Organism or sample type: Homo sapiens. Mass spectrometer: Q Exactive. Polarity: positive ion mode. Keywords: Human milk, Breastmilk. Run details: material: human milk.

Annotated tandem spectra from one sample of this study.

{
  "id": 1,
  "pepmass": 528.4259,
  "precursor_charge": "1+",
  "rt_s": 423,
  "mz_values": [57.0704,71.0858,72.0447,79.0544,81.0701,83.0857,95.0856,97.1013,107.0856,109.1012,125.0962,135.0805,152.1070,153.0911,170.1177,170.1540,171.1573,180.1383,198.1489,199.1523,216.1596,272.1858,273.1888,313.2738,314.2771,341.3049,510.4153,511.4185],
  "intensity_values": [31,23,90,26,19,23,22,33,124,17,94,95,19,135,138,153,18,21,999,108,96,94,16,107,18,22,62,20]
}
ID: Fragments: 198.1489 C11H20NO2+, 170.1540 C10H20NO+, 170.1177 C9H16NO2+, 153.0911 C9H13O2+. Ion C30H58NO6+, likely [M+H]+ of C30H57NO6; structure open. Likely class: Glycerolipids. Confidence 0.99.

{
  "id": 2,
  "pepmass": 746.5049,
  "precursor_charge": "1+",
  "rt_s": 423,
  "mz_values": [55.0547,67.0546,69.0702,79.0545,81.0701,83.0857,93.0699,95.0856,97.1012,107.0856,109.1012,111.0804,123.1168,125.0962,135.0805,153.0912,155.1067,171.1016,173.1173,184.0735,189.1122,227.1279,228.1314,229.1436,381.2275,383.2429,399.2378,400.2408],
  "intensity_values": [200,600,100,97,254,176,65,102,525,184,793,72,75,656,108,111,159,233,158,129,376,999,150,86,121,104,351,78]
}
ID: Peaks explained: 227.1279 C12H19O4+, 125.0962 C8H13O+, 109.1012 C8H13+. Ion C39H72NO12+, likely [M+NH4]+ of C39H68O12; structure open. Confidence 0.94.

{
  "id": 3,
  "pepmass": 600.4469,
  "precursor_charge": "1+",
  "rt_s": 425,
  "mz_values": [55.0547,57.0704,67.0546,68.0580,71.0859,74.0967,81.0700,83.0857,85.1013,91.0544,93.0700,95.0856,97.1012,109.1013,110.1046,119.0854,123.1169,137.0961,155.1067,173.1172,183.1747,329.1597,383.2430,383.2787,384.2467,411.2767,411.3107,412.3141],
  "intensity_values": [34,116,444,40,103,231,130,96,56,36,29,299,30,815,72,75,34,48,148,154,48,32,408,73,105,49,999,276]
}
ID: Peaks explained: 411.3107 C24H43O5+, 383.2430 C21H35O6+, 173.1172 C9H17O3+, 109.1013 C8H13+, 95.0856 C7H11+, 67.0546 C5H7+. Ion formula C33H62NO8+; adduct and structure open. Likely class: Glycerolipids. Confidence 0.99.

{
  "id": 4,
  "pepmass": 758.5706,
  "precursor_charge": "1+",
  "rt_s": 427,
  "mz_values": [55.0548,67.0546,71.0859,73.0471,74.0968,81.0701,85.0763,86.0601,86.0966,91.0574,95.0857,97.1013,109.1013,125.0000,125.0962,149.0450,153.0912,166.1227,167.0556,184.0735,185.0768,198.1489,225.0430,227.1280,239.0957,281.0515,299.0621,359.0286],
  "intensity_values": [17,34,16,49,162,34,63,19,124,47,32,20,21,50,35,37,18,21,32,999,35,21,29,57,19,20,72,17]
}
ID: Main product ions: 184.0735 C5H15NO4P+, 86.0966 C5H12N+, 74.0968 C4H12N+. [M+H]+ of PC 34:2, C42H80NO8P (rule-based lipid annotation).

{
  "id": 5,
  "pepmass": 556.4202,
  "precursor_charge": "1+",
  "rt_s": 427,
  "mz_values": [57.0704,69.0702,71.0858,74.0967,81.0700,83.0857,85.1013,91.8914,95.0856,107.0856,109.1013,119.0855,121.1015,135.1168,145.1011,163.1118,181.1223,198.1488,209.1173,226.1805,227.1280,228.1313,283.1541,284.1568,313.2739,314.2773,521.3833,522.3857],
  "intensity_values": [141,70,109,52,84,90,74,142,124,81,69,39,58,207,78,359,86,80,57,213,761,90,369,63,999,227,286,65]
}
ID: Fragments: 521.3833 C31H53O6+, 313.2739 C19H37O3+, 283.1541 C15H23O5+, 227.1280 C12H19O4+, 226.1805 C13H24NO2+, 163.1118 C11H15O+. Ion formula C31H58NO7+; adduct and structure open. Likely class: Glycerolipids. Confidence 0.99.

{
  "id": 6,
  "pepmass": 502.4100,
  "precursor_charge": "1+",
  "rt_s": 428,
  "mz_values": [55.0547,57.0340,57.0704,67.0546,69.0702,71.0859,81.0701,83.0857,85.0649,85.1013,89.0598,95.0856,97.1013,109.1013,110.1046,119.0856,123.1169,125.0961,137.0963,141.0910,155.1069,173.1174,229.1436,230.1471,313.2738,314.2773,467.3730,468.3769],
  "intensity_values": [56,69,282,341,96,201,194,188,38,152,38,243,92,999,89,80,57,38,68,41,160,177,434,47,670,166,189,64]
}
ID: Ion formula probably C28H56NO6+.

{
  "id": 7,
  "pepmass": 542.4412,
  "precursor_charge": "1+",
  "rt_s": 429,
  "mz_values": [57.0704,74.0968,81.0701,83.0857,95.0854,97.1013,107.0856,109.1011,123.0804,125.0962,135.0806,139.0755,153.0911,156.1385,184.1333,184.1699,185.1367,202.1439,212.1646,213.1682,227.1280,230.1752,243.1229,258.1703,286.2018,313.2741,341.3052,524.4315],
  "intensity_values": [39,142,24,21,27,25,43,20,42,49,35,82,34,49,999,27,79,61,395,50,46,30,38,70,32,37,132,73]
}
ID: Fragments: 524.4315 C31H58NO5+, 341.3052 C21H41O3+, 212.1646 C12H22NO2+, 184.1333 C10H18NO2+, 139.0755 C8H11O2+, 74.0968 C4H12N+. Ion C31H60NO6+, likely [M+H]+ of C31H59NO6; structure open. Confidence 0.95.

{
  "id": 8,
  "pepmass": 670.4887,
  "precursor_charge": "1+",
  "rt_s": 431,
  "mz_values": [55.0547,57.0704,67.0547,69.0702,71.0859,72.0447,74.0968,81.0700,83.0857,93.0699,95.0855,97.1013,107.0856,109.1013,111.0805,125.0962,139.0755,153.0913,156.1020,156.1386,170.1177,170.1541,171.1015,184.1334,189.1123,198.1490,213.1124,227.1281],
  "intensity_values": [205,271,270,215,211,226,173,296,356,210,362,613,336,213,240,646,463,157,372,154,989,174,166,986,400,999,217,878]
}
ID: Ion formula C37H68NO9+; adduct and structure open. Another ion of the same compound would help confirm this. Confidence 0.96.

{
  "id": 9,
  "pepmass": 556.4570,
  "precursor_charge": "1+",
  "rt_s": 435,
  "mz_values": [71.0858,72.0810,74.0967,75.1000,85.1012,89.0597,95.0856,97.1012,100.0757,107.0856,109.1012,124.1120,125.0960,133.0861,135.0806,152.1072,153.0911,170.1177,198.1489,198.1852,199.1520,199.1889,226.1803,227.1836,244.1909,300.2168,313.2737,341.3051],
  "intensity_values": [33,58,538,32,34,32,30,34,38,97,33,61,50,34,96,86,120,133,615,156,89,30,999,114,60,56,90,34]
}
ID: Peaks explained: 226.1803 C13H24NO2+, 198.1852 C12H24NO+, 198.1489 C11H20NO2+, 74.0967 C4H12N+. Ion C32H62NO6+, likely [M+H]+ of C32H61NO6; structure open. Confidence 0.96.

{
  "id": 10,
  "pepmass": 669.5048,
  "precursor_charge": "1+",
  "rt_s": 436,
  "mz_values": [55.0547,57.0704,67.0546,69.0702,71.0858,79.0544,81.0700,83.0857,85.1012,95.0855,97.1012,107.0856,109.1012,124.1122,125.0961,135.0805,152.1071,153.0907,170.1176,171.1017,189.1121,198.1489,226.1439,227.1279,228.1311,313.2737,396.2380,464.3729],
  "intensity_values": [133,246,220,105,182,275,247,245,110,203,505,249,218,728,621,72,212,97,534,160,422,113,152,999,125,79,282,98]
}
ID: Ion formula C37H69N2O8+; adduct and structure open. Another ion of the same compound would help confirm this. Confidence 0.91.

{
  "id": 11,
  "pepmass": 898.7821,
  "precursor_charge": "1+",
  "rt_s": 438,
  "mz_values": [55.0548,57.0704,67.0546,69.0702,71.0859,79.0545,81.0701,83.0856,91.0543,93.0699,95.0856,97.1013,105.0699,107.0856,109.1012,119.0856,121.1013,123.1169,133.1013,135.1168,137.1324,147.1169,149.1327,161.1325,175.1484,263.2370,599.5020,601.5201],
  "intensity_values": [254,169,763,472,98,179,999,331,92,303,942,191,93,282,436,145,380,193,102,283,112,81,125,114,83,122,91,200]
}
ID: Peaks explained: 95.0856 C7H11+, 81.0701 C6H9+, 67.0546 C5H7+. Lipid: TG 54:5 (C57H100O6, [M+NH4]+).

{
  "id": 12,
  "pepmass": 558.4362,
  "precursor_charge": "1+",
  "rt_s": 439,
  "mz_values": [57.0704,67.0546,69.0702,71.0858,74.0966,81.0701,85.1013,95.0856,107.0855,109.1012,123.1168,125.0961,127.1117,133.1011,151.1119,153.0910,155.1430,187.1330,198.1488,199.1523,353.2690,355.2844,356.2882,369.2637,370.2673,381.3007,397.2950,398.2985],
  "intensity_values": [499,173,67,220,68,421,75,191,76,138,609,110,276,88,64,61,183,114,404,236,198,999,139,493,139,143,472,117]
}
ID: Fragments: 355.2844 C21H39O4+, 123.1168 C9H15+, 57.0704 C4H9+. Ion formula C31H60NO7+; adduct and structure open. Likely class: Glycerolipids. Confidence 1.00.

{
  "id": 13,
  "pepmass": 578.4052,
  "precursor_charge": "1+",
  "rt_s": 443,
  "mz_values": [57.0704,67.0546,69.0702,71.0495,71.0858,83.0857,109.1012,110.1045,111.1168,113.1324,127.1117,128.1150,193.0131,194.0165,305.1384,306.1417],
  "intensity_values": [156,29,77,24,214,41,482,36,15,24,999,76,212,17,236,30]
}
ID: Ion C33H56NO7+, likely [M+NH4]+ of C33H52O7; structure open. Likely class: Benzene and substituted derivatives. Confidence 0.98.

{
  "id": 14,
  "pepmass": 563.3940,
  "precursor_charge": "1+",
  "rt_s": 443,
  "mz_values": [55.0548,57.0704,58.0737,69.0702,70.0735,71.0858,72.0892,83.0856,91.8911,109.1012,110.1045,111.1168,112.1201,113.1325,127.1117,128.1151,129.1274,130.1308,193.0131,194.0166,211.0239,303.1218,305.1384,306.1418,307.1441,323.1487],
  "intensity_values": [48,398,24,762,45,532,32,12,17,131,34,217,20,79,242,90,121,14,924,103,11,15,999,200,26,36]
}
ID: Main product ions: 305.1384 C17H21O5+, 193.0131 C9H5O5+, 69.0702 C5H9+. Ion C33H55O7+, likely [M+H]+ of C33H54O7; structure open. Likely class: Benzene and substituted derivatives. Confidence 1.00.

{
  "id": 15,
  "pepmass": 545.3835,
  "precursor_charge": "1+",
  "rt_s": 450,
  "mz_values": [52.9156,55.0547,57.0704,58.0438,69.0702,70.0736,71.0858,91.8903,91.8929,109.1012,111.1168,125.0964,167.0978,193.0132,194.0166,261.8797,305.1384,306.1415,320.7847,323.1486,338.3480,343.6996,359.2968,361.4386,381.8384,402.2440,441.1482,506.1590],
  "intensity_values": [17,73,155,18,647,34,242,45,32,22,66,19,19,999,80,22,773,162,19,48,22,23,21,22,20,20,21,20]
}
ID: Fragments: 305.1384 C17H21O5+, 193.0132 C9H5O5+, 71.0858 C5H11+, 69.0702 C5H9+. Ion formula C33H53O6+; adduct and structure open. Confidence 0.98.

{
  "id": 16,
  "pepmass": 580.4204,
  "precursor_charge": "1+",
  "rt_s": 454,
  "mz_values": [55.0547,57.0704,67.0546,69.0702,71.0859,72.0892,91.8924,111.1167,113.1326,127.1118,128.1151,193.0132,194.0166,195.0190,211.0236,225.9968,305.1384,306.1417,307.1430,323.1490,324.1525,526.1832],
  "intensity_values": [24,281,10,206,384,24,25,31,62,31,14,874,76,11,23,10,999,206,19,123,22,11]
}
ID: Fragment formulas: 323.1490 C17H23O6+, 305.1384 C17H21O5+, 193.0132 C9H5O5+, 71.0859 C5H11+, 69.0702 C5H9+, 57.0704 C4H9+. Ion C33H58NO7+, likely [M+NH4]+ of C33H54O7; structure open. Likely class: Benzene and substituted derivatives. Confidence 0.98.

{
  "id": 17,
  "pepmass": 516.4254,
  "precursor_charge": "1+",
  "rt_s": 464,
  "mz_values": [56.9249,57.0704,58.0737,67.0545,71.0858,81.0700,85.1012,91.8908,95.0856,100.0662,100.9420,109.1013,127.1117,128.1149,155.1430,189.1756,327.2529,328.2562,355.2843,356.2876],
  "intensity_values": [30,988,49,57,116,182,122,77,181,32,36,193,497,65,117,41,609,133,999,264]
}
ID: Fragment formulas: 355.2843 C21H39O4+, 57.0704 C4H9+. Ion C29H58NO6+, likely [M+NH4]+ of C29H54O6; structure open. Likely class: Glycerolipids. Confidence 0.97.

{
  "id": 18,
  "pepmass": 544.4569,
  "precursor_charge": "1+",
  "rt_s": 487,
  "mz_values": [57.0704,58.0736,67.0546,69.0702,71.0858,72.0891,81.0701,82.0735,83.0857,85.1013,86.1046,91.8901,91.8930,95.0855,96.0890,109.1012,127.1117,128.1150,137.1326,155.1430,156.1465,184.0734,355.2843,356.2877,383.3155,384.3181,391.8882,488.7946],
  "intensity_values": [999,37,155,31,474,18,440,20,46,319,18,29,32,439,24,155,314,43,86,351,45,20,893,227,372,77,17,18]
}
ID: Fragments: 383.3155 C23H43O4+, 355.2843 C21H39O4+, 95.0855 C7H11+, 81.0701 C6H9+, 71.0858 C5H11+, 57.0704 C4H9+. Ion C31H62NO6+, likely [M+NH4]+ of C31H58O6; structure open. Likely class: Glycerolipids. Confidence 0.99.

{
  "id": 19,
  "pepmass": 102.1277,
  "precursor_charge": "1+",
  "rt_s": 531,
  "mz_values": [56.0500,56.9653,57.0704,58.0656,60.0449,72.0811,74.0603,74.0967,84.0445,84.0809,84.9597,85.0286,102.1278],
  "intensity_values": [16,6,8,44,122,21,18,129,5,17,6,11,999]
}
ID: Assigned ions: 74.0967 C4H12N+, 72.0811 C4H10N+, 58.0656 C3H8N+. Ion C6H16N+, likely [M+H]+ of C6H15N; structure open. Likely class: Organonitrogen compounds. Confidence 0.98.
Possible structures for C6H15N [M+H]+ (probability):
  Triethylamine, CCN(CC)CC, p=0.56
  other, p=0.44

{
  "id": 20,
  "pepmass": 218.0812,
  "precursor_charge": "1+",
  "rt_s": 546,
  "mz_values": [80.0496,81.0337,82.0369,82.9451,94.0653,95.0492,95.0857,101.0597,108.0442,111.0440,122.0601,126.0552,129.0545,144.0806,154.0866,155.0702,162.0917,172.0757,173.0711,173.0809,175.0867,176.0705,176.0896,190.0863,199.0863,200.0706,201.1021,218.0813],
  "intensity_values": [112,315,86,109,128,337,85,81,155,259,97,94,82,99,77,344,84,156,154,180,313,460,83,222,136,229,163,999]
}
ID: Fragments: 176.0705 C10H10NO2+, 95.0492 C6H7O+. Ion formula C12H12NO3+; adduct and structure open. Confidence 0.98.

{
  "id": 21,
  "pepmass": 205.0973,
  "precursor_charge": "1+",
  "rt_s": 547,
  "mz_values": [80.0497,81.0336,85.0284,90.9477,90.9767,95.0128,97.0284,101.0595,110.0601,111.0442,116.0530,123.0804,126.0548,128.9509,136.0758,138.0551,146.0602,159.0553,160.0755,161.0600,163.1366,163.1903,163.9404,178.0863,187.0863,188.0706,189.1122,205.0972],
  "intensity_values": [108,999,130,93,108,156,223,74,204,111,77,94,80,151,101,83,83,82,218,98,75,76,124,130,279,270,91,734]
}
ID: Main product ions: 187.0863 C11H11N2O+, 81.0336 C5H5O+. Ion formula C11H13N2O2+; adduct and structure open. Confidence 0.98.
